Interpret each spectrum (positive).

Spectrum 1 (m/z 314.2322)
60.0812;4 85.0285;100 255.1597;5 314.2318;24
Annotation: Level 3: CAR 10:1 | C17H31NO4 | [M+H]+. RT 4.4 min.
Assigned peaks: 85.0285 = C4H5O2+ | 255.1597 = C14H23O4+ | 314.2318 = C17H32NO4+ (precursor)

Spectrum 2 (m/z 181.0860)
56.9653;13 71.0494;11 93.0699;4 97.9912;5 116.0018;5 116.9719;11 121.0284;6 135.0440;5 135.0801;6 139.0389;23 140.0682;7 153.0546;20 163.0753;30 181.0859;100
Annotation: Likely formula C10H12O3 ([M+H]+, ion C10H13O3+). RT 4.4 min.
Assigned peaks: 71.0494 = C4H7O+ | 93.0699 = C7H9+ | 121.0284 = C7H5O2+ | 135.0440 = C8H7O2+ | 135.0801 = C9H11O+ | 139.0389 = C7H7O3+ | 153.0546 = C8H9O3+ | 163.0753 = C10H11O2+ | 181.0859 = C10H13O3+ (precursor)
Possible structures for C10H12O3 [M+H]+ (probability): 1-(2,4-Dihydroxyphenyl)-1-butanone, CCCC(=O)c1ccc(O)cc1O 0.07 | 4-hydroxy-6-[(E)-pent-1-enyl]pyran-2-one, CCCC=Cc1cc(O)cc(=O)o1 0.05 | none of these 0.88

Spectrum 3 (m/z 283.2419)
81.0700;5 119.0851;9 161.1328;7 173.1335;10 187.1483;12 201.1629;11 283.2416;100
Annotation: The ion is C21H31+. RT 4.5 min.
Assigned peaks: 81.0700 = C6H9+ | 119.0851 = C9H11+ | 161.1328 = C12H17+ | 187.1483 = C14H19+ | 201.1629 = C15H21+ | 283.2416 = C21H31+ (precursor)

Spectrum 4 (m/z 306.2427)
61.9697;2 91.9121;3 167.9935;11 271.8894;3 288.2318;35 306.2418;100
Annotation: The ion is C19H32NO2+. RT 4.5 min.
Assigned peaks: 288.2318 = C19H30NO+ | 306.2418 = C19H32NO2+ (precursor)

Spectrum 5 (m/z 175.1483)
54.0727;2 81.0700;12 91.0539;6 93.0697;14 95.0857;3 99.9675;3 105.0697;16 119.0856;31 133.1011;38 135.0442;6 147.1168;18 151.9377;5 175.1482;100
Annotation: The ion is C13H19+. RT 4.6 min.
Assigned peaks: 81.0700 = C6H9+ | 91.0539 = C7H7+ | 93.0697 = C7H9+ | 95.0857 = C7H11+ | 105.0697 = C8H9+ | 119.0856 = C9H11+ | 133.1011 = C10H13+ | 147.1168 = C11H15+ | 175.1482 = C13H19+ (precursor)
Possible structures for C13H20O [M+H-H2O]+ (probability): 2,5,5-trimethyl-1,3,6,7-tetrahydronaphthalen-2-ol, CC1(O)CC=C2C(=CCCC2(C)C)C1 0.12 | CC1=CC2=CC(O)CC(C)(C)C2CC1 (in silico) 0.03 | none of these 0.85

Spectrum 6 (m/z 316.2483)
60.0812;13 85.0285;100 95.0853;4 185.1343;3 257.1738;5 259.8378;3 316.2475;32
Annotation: [M+H]+ of CAR 10:0, C17H33NO4 (rule-based lipid annotation). RT 4.7 min.
Assigned peaks: 60.0812 = C3H10N+ | 85.0285 = C4H5O2+ | 257.1738 = C14H25O4+ | 316.2475 = C17H34NO4+ (precursor)

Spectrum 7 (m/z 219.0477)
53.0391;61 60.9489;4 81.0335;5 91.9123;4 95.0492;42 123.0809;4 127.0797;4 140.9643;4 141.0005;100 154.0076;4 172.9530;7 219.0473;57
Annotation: Diphenylsulfone, O=S(=O)(c1ccccc1)c1ccccc1; C12H10O2S, [M+H]+. No standard was run. Likely class: Benzene and substituted derivatives. RT 4.7 min.
Assigned peaks: 53.0391 = C4H5+ | 81.0335 = C5H5O+ | 95.0492 = C6H7O+ | 141.0005 = C6H5O2S+ (piece *S(=O)(=O)c1ccccc1) | 219.0473 = C12H11O2S+ (precursor)
Possible structures for C12H10O2S [M+H]+ (probability): Diphenylsulfone, O=S(=O)(c1ccccc1)c1ccccc1 0.96 | none of these 0.04

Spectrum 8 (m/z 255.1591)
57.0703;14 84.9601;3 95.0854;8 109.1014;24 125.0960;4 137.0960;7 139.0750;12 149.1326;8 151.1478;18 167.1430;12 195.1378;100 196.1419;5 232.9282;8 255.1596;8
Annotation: Likely formula C14H22O4 ([M+H]+, ion C14H23O4+). RT 4.8 min.
Assigned peaks: 57.0703 = C4H9+ | 95.0854 = C7H11+ | 109.1014 = C8H13+ | 125.0960 = C8H13O+ | 137.0960 = C9H13O+ | 139.0750 = C8H11O2+ | 149.1326 = C11H17+ | 151.1478 = C11H19+ | 167.1430 = C11H19O+ | 195.1378 = C12H19O2+ | 255.1596 = C14H23O4+ (precursor)

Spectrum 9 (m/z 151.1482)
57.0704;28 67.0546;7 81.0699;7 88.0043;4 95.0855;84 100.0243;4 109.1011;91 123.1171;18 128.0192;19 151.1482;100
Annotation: The ion is C11H19+. RT 4.8 min.
Assigned peaks: 57.0704 = C4H9+ | 67.0546 = C5H7+ | 81.0699 = C6H9+ | 95.0855 = C7H11+ | 109.1011 = C8H13+ | 123.1171 = C9H15+ | 151.1482 = C11H19+ (precursor)

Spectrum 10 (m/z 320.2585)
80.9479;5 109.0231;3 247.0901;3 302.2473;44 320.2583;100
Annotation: The ion is C20H34NO2+. RT 4.8 min.
Assigned peaks: 302.2473 = C20H32NO+ | 320.2583 = C20H34NO2+ (precursor)
Possible structures for C20H33NO2 [M+H]+ (probability): CC(O)C1CCC2C3CCC4NC(=O)CCC4(C)C3CCC12C 0.07 | CC12CCCC1C1CCC3CC(=O)NC(CO)CC3(C)C1CC2 0.03 | CC1CC2C3CCC4N(C)C(=O)CC(O)C4(C)C3CCC2(C)C1 0.03 | none of these 0.87

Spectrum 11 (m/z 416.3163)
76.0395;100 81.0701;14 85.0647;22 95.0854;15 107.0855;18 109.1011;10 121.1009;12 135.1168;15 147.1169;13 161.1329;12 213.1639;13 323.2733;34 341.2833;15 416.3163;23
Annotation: The ion is C26H42NO3+. Likely class: Steroids and steroid derivatives. RT 4.9 min.
Assigned peaks: 76.0395 = C2H6NO2+ | 81.0701 = C6H9+ | 85.0647 = C5H9O+ | 95.0854 = C7H11+ | 107.0855 = C8H11+ | 109.1011 = C8H13+ | 121.1009 = C9H13+ | 135.1168 = C10H15+ | 147.1169 = C11H15+ | 161.1329 = C12H17+ | 213.1639 = C16H21+ | 323.2733 = C24H35+ | 341.2833 = C24H37O+ | 416.3163 = C26H42NO3+ (precursor)

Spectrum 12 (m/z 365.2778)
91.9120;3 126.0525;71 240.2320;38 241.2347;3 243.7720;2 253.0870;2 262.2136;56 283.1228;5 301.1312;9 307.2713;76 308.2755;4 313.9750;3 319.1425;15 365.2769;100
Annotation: Lauramidopropyl betaine, CCCCCCCCCCCC(=O)NCCC[N+](C)(C)CC(=O)[O-] or a close isomer (C19H38N2O3, [M+Na]+). Likely class: Carboxylic acids and derivatives. RT 4.9 min.
Assigned peaks: 126.0525 = C4H9NNaO2+ | 240.2320 = C15H30NO+ | 262.2136 = C15H29NNaO+ | 307.2713 = C17H36N2NaO+ | 365.2769 = C19H38N2NaO3+ (precursor)
Possible structures for C19H38N2O3 [M+Na]+ (probability): Lauramidopropyl betaine, CCCCCCCCCCCC(=O)NCCC[N+](C)(C)CC(=O)[O-] 0.92 | none of these 0.08

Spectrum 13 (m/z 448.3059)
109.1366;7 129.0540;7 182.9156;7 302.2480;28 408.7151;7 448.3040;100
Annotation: The ion is C26H42NO5+. RT 5.0 min.
Assigned peaks: 129.0540 = C6H9O3+ | 302.2480 = C20H32NO+ | 448.3040 = C26H42NO5+ (precursor)

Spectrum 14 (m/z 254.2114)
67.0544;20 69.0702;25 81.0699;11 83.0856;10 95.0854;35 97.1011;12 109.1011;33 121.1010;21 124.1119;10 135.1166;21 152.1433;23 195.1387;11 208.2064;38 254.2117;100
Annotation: The ion is C15H28NO2+. RT 5.0 min.
Assigned peaks: 67.0544 = C5H7+ | 69.0702 = C5H9+ | 81.0699 = C6H9+ | 83.0856 = C6H11+ | 95.0854 = C7H11+ | 97.1011 = C7H13+ | 109.1011 = C8H13+ | 121.1010 = C9H13+ | 124.1119 = C8H14N+ | 135.1166 = C10H15+ | 152.1433 = C10H18N+ | 195.1387 = C12H19O2+ | 208.2064 = C14H26N+ | 254.2117 = C15H28NO2+ (precursor)

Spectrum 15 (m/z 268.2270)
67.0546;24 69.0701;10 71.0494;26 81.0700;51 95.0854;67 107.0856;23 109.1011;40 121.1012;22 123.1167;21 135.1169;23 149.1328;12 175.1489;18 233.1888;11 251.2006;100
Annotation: The ion is C16H30NO2+. RT 5.3 min.
Assigned peaks: 67.0546 = C5H7+ | 69.0701 = C5H9+ | 71.0494 = C4H7O+ | 81.0700 = C6H9+ | 95.0854 = C7H11+ | 107.0856 = C8H11+ | 109.1011 = C8H13+ | 121.1012 = C9H13+ | 123.1167 = C9H15+ | 135.1169 = C10H15+ | 149.1328 = C11H17+ | 175.1489 = C13H19+ | 251.2006 = C16H27O2+

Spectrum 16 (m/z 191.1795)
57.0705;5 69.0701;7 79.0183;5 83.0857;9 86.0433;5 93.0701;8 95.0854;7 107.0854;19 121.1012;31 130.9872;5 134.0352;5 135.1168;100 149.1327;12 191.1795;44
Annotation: The ion is C14H23+. RT 5.3 min.
Assigned peaks: 57.0705 = C4H9+ | 69.0701 = C5H9+ | 83.0857 = C6H11+ | 93.0701 = C7H9+ | 95.0854 = C7H11+ | 107.0854 = C8H11+ | 121.1012 = C9H13+ | 135.1168 = C10H15+ | 149.1327 = C11H17+ | 191.1795 = C14H23+ (precursor)

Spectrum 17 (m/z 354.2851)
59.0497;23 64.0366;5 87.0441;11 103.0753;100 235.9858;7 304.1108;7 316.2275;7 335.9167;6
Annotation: Likely formula C17H36O6 ([M+NH4]+, ion C17H40NO6+). Likely class: Organooxygen compounds. RT 5.7 min.
Assigned peaks: 59.0497 = C3H7O+ | 87.0441 = C4H7O2+ | 103.0753 = C5H11O2+
Possible structures for C17H36O6 [M+NH4]+ (probability): CCCCOCCOCCOCOCCOCCOCCCC 0.42 | none of these 0.58

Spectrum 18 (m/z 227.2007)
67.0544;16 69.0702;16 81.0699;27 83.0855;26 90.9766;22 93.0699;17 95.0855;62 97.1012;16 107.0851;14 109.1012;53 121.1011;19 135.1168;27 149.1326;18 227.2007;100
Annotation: Likely formula C14H26O2 ([M+H]+, ion C14H27O2+). RT 5.8 min.
Assigned peaks: 67.0544 = C5H7+ | 69.0702 = C5H9+ | 81.0699 = C6H9+ | 83.0855 = C6H11+ | 93.0699 = C7H9+ | 95.0855 = C7H11+ | 97.1012 = C7H13+ | 107.0851 = C8H11+ | 109.1012 = C8H13+ | 121.1011 = C9H13+ | 149.1326 = C11H17+ | 227.2007 = C14H27O2+ (precursor)
Possible structures for C14H26O2 [M+H]+ (probability): oxacyclopentadecan-8-one, O=C1CCCCCCCOCCCCCC1 0.06 | 14-hydroxytetradec-9-en-2-one, CC(=O)CCCCCCC=CCCCCO 0.05 | tetradeca-5,9-diene-1,14-diol, OCCCCC=CCCC=CCCCCO 0.04 | none of these 0.85

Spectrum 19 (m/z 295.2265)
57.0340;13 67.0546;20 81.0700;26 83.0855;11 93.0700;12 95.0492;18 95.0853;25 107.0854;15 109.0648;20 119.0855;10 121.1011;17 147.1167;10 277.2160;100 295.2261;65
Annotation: The ion is C18H31O3+. RT 5.9 min.
Assigned peaks: 57.0340 = C3H5O+ | 67.0546 = C5H7+ | 81.0700 = C6H9+ | 83.0855 = C6H11+ | 93.0700 = C7H9+ | 95.0492 = C6H7O+ | 95.0853 = C7H11+ | 107.0854 = C8H11+ | 109.0648 = C7H9O+ | 119.0855 = C9H11+ | 121.1011 = C9H13+ | 147.1167 = C11H15+ | 277.2160 = C18H29O2+ | 295.2261 = C18H31O3+ (precursor)

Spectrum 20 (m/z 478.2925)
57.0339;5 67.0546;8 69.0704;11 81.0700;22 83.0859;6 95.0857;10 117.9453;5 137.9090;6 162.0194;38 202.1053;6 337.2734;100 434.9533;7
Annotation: LPE 18:2, C23H44NO7P, [M+H]+; lysophosphatidylethanolamine by its class-specific fragments. RT 5.9 min.
Assigned peaks: 57.0339 = C3H5O+ | 67.0546 = C5H7+ | 69.0704 = C5H9+ | 81.0700 = C6H9+ | 83.0859 = C6H11+ | 95.0857 = C7H11+ | 337.2734 = C21H37O3+

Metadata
Organism: Homo sapiens
Acquired on: Q Exactive
Study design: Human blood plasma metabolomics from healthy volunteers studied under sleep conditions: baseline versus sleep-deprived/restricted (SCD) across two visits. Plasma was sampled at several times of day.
Run details: method: C18 positive mode Q Exactive; clinical group: sleep deprivation; time: Visit1; material: blood plasma; extract: methanol-water (4:1); sampling clock time: 23:15
Study: ONR Primary - Human-Plasma
